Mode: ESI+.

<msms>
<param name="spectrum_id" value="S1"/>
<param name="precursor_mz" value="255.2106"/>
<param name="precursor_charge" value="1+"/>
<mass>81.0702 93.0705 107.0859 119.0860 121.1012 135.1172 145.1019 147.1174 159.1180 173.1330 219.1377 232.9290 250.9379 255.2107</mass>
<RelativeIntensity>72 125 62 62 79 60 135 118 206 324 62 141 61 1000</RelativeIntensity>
<label>"C6H9+" "C7H9+" "C8H11+" "C9H11+" "C9H13+" "C10H15+" "C11H13+" "C11H15+" "" "C13H17+ (loss of C6H10)" "" "" "" "precursor"</label>
</msms>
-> Ion formula C19H27+; adduct and structure open. Estimated probability 1.00. Elutes at 2.9 min.
Possible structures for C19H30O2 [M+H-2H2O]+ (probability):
CC12C=CCC1C1C(O)CC3CC(O)CCC3(C)C1CC2, p=0.07
CC12C=CC3C(CCC4CC(O)CCC43C)C1CCC2O, p=0.05
Cetadiol, CC12CCC3C(CC=C4CC(O)CCC43C)C1CC(O)C2, p=0.03
not listed, p=0.85

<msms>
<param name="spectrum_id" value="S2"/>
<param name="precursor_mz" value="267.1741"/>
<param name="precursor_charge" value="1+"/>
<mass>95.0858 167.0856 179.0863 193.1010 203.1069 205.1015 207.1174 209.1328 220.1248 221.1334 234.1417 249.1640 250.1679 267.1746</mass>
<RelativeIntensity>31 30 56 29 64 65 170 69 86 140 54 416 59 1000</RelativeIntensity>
<label>"C7H11+" "C13H11+" "C14H11+ (loss of C5H12O)" "C15H13+ (loss of C4H10O)" "" "C16H13+ (loss of C3H10O)" "C16H15+ (loss of C3H8O)" "C16H17+ (loss of C3H6O)" "C17H16+•" "C17H17+ (loss of C2H6O)" "" "C19H21+ (loss of H2O)" "" "precursor"</label>
</msms>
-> Ion formula C19H23O+; adduct and structure open. Estimated probability 0.99. Elutes at 2.9 min.

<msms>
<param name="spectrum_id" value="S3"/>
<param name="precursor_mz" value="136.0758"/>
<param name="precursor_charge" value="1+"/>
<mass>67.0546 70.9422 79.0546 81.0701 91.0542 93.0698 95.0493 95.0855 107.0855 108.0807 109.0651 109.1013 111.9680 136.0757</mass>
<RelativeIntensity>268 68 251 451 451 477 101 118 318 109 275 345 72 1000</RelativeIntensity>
<label>"C5H7+ (loss of C3H3NO)" "" "C6H7+ (loss of C2H3NO)" "C6H9+ (loss of C2HNO)" "C7H7+ (loss of CH3NO)" "C7H9+ (loss of HNCO)" "C6H7O+ (loss of C2H3N)" "" "" "C7H10N+ (loss of CO)" "C7H9O+ (loss of HCN)" "" "" "precursor"</label>
</msms>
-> Ion formula C8H10NO+; adduct and structure open. Estimated probability 1.00. Elutes at 2.9 min.

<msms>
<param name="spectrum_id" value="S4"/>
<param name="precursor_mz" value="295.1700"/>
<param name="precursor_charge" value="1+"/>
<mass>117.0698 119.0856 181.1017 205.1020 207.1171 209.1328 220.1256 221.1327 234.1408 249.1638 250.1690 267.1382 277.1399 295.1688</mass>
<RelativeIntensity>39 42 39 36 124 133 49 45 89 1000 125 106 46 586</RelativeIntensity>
<label>"" "C9H11+" "" "" "C16H15+ (loss of C4H8O2)" "C16H17+ (loss of C4H6O2)" "" "C17H17+ (loss of C3H6O2)" "" "C19H21+ (loss of CH2O2)" "" "C18H19O2+ (loss of C2H4)" "" "precursor"</label>
</msms>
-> Ion formula C20H23O2+; adduct and structure open. Estimated probability 1.00. Elutes at 2.9 min.

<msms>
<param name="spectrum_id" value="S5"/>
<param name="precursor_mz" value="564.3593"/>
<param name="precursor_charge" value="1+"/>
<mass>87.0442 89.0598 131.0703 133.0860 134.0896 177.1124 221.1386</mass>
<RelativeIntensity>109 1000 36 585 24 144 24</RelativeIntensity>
<label>"C4H7O2+" "C4H9O2+ (*CCOCCO)" "C6H11O3+" "C6H13O3+ (*CCOCCOCCO)" "" "C8H17O4+ (*CCOCCOCCOCCO)" "C10H21O5+ (*CCOCCOCCOCCOCCO)"</label>
</msms>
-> Level 2: dodecaethylene glycol | C24H50O13 | [M+NH4]+ | OCCOCCOCCOCCOCCOCCOCCOCCOCCOCCOCCOCCO. Compound class: Organooxygen compounds. Elutes at 2.9 min.

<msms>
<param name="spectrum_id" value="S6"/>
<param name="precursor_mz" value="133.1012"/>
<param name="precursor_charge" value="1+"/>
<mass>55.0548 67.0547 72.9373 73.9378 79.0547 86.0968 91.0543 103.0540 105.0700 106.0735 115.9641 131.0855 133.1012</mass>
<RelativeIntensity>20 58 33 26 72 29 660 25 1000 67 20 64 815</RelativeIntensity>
<label>"" "C5H7+ (loss of C5H6)" "" "" "C6H7+ (loss of C4H6)" "" "C7H7+ (loss of C3H6)" "" "C8H9+ (loss of C2H4)" "" "" "" "precursor"</label>
</msms>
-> Ion formula C10H13+; adduct and structure open. Estimated probability 1.00. Elutes at 3.0 min.

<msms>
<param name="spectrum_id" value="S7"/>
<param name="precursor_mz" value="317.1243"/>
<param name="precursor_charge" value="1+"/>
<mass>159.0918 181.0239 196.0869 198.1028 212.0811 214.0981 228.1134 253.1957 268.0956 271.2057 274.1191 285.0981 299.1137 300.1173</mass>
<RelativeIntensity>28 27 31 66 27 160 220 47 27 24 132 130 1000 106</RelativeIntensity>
<label>"" "" "" "C12H12N3+" "" "C12H12N3O+" "C13H14N3O+ (loss of C2H3NO3)" "" "" "" "C14H16N3O3+ (loss of HNCO)" "C14H13N4O3+ (loss of CH4O)" "C15H15N4O3+ (loss of H2O)" ""</label>
</msms>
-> C15H17N4O4+; most likely C15H16N4O4 as [M+H]+. No structure assigned. Class: Pteridines and derivatives. Estimated probability 0.95. Elutes at 3.0 min.

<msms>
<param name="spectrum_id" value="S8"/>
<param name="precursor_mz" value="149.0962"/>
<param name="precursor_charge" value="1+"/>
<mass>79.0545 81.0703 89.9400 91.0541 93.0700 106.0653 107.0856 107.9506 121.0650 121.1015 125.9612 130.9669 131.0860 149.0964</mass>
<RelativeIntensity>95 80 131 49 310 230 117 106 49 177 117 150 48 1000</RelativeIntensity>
<label>"C6H7+ (loss of C4H6O)" "C6H9+ (loss of C4H4O)" "" "C7H7+ (loss of C3H6O)" "C7H9+ (loss of C3H4O)" "" "C8H11+ (loss of C2H2O)" "" "C8H9O+ (loss of C2H4)" "C9H13+ (loss of CO)" "" "" "C10H11+ (loss of H2O)" "precursor"</label>
</msms>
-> Ion formula C10H13O+; adduct and structure open. Estimated probability 1.00. Elutes at 3.0 min.
Possible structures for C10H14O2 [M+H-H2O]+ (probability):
Perillic acid, C=C(C)C1CC=C(C(=O)O)CC1, p=0.06
not listed, p=0.94

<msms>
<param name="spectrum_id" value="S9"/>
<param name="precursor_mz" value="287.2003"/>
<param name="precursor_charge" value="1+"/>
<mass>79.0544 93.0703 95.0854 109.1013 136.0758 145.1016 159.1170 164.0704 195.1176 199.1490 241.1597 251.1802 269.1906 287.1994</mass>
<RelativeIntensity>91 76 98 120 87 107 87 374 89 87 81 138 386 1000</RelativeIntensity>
<label>"C6H7+" "C7H9+" "C7H11+" "C8H13+" "" "C11H13+" "C12H15+" "" "" "C15H19+ (loss of C4H8O2)" "C17H21O+ (loss of C2H6O)" "C19H23+ (loss of 2 H2O)" "C19H25O+ (loss of H2O)" "precursor"</label>
</msms>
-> Ion formula C19H27O2+; adduct and structure open. Estimated probability 0.96. Elutes at 3.0 min.
Possible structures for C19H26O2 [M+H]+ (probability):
CC12CCC=CC1=C(C=O)C1C2CCC2(C)C(O)CCC12, p=0.17
CC12CCC3C(CC=C4CC(O)=CCC43C)C1CCC2=O, p=0.17
not listed, p=0.66

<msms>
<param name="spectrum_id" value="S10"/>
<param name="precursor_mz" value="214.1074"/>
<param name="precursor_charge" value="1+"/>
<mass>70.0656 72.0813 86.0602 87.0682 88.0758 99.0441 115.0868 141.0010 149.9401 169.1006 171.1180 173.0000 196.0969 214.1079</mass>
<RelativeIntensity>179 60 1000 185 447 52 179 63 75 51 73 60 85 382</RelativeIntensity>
<label>"C4H8N+" "C4H10N+" "C4H8NO+" "" "C4H10NO+" "C5H7O2+" "" "" "" "" "" "" "C10H14NO3+ (loss of H2O)" "precursor"</label>
</msms>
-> Ion formula C10H16NO4+; adduct and structure open. Estimated probability 0.93. Elutes at 3.0 min.

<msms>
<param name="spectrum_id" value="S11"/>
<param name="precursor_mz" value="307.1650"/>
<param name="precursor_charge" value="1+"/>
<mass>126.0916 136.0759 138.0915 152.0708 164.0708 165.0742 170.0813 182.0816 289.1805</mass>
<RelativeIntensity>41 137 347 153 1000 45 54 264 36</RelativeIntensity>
<label>"C7H12NO+" "C8H10NO+" "C8H12NO+" "C8H10NO2+" "C9H10NO2+" "" "C8H12NO3+" "C9H12NO3+" ""</label>
</msms>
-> Ion formula C16H23N2O4+; adduct and structure open. Estimated probability 0.99. Elutes at 3.0 min.

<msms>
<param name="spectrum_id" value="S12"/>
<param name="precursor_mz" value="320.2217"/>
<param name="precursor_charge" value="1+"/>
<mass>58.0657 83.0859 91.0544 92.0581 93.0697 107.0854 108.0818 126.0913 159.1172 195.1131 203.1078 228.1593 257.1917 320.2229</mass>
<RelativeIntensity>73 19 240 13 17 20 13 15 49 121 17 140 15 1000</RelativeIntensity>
<label>"C3H8N+" "C6H11+" "C7H7+" "" "C7H9+" "C8H11+" "C7H10N+" "C7H12NO+" "C12H15+" "" "C13H15O2+" "C12H22NO3+ (loss of C7H8)" "" "precursor"</label>
</msms>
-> Ion formula C19H30NO3+; adduct and structure open. Estimated probability 0.99. Elutes at 3.0 min.

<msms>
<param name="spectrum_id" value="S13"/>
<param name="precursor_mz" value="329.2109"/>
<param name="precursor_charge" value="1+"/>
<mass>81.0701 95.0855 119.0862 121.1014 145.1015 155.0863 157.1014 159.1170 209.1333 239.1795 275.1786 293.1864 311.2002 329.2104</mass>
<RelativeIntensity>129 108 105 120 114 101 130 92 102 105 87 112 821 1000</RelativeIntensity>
<label>"C6H9+" "C7H11+" "C9H11+" "C9H13+" "C11H13+" "C12H11+" "C12H13+" "C12H15+" "C16H17+" "C18H23+ (loss of C3H6O3)" "C21H23+ (loss of 3 H2O)" "" "C21H27O2+ (loss of H2O)" "precursor"</label>
</msms>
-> Ion formula C21H29O3+; adduct and structure open. Estimated probability 0.99. Elutes at 3.0 min.

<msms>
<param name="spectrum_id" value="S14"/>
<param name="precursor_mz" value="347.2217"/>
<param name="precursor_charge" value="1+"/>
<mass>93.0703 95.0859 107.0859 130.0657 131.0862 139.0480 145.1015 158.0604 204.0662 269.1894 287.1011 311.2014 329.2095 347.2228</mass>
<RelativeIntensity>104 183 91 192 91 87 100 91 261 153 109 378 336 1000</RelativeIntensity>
<label>"C7H9+" "C7H11+" "C8H11+" "" "C10H11+" "" "C11H13+" "" "" "C19H25O+ (loss of C2H6O3)" "" "C21H27O2+ (loss of 2 H2O)" "" "precursor"</label>
</msms>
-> Ion formula C21H31O4+; adduct and structure open. Estimated probability 1.00. Elutes at 3.0 min.
Possible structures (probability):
Tetrahydrocortisone, CC12CCC(O)CC1CCC1C2C(=O)CC2(C)C1CCC2(O)C(=O)CO as [M+H-H2O]+, p=0.10
CC(=O)C1CCC2C3=CC(=O)C4CC(O)C(O)CC4(C)C3CCC12C as [M+H]+, p=0.05
Corticosterone, CC12CCC(=O)C=C1CCC1C2C(O)CC2(C)C(C(=O)CO)CCC12 as [M+H]+, p=0.04
not listed, p=0.81

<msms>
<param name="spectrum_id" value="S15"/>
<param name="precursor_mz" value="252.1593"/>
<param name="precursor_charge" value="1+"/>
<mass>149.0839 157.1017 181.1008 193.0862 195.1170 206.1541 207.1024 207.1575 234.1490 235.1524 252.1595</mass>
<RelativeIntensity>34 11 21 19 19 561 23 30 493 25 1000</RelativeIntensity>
<label>"" "" "" "" "" "C13H20NO+ (loss of CH2O2)" "C12H15O3+ (loss of C2H7N)" "" "C14H20NO2+ (loss of H2O)" "" "precursor"</label>
</msms>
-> C14H22NO3+; most likely C14H21NO3 as [M+H]+. No structure assigned. Estimated probability 0.92. Elutes at 3.0 min.
Possible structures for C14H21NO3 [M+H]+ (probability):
CC(C)CC(NCCc1ccc(O)cc1)C(=O)O, p=0.10
8-(5-hydroxy-6-methyl-2-pyridinyl)octanoic acid, Cc1nc(CCCCCCCC(=O)O)ccc1O, p=0.06
2-[(2-hydroxy-2-phenylethyl)amino]-4-methylpentanoic acid, CC(C)CC(NCC(O)c1ccccc1)C(=O)O, p=0.05
not listed, p=0.79

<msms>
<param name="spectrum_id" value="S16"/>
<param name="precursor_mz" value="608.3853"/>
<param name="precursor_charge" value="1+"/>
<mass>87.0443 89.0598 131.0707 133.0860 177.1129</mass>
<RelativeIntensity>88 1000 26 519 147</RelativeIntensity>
<label>"C4H7O2+" "C4H9O2+ (*CCOCCO)" "" "C6H13O3+ (*CCOCCOCCO)" "C8H17O4+ (*CCOCCOCCOCCO)"</label>
</msms>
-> C26H54O14, seen as [M+NH4]+; assigned to HO-PEG13-OH, OCCOCCOCCOCCOCCOCCOCCOCCOCCOCCOCCOCCOCCO. Class: Organooxygen compounds. Estimated probability 0.97. Elutes at 3.0 min.
Possible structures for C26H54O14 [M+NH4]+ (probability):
HO-PEG13-OH, OCCOCCOCCOCCOCCOCCOCCOCCOCCOCCOCCOCCOCCO, p=0.97
not listed, p=0.03

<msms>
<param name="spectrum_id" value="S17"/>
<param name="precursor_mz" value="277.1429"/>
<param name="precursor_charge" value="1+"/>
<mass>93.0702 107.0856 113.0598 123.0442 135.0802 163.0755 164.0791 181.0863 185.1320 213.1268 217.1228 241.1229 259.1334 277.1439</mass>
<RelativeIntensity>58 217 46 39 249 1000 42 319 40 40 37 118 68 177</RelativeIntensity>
<label>"C7H9+" "C8H11+" "C6H9O2+" "" "C9H11O+" "C10H11O2+" "" "C10H13O3+ (loss of C6H8O)" "C14H17+ (loss of C2H4O4)" "" "" "C16H17O2+ (loss of 2 H2O)" "C16H19O3+ (loss of H2O)" "precursor"</label>
</msms>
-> Ion formula C16H21O4+; adduct and structure open. Estimated probability 1.00. Elutes at 3.1 min.

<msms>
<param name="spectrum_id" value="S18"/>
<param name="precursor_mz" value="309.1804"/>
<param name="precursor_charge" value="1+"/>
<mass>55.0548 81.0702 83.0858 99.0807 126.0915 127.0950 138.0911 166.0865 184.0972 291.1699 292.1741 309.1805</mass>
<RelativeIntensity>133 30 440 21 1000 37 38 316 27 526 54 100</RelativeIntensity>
<label>"C4H7+" "" "C6H11+" "" "C7H12NO+" "" "" "C9H12NO2+" "" "C16H23N2O3+ (loss of H2O)" "" "precursor"</label>
</msms>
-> Ion formula probably C16H25N2O4+. Another ion of the same compound would help confirm this. Estimated probability 0.58. Elutes at 3.1 min.

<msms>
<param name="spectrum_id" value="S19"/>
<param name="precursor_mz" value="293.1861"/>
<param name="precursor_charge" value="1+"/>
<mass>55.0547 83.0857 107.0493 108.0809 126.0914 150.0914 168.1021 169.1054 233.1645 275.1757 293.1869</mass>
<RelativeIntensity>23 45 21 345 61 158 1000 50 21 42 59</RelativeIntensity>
<label>"" "C6H11+" "" "C7H10N+" "C7H12NO+" "C9H12NO+" "C9H14NO2+" "" "" "C16H23N2O2+ (loss of H2O)" "precursor"</label>
</msms>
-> Ion formula C16H25N2O3+; adduct and structure open. Estimated probability 0.98. Elutes at 3.1 min.

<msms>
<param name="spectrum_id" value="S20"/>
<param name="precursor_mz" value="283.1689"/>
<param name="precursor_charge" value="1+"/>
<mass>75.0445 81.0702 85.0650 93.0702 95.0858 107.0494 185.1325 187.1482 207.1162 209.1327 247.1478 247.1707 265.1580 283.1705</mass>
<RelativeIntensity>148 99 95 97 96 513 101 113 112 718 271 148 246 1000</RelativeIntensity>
<label>"C3H7O2+" "C6H9+" "C5H9O+" "C7H9+" "C7H11+" "C7H7O+" "C14H17+ (loss of C5H6O2)" "C14H19+ (loss of C5H4O2)" "C16H15+ (loss of C3H8O2)" "C16H17+ (loss of C3H6O2)" "C19H19+ (loss of 2 H2O)" "" "C19H21O+ (loss of H2O)" "precursor"</label>
</msms>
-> Ion formula C19H23O2+; adduct and structure open. Estimated probability 0.92. Elutes at 3.2 min.

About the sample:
Species: Rattus norvegicus
MS platform: Q Exactive
Preparation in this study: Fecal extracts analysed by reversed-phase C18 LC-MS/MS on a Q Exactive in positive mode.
Sample metadata: treatment: prebiotic diet; setting: normal light-dark cycle; material: feces
Study: ONR Primary - Rat - fecal
MassIVE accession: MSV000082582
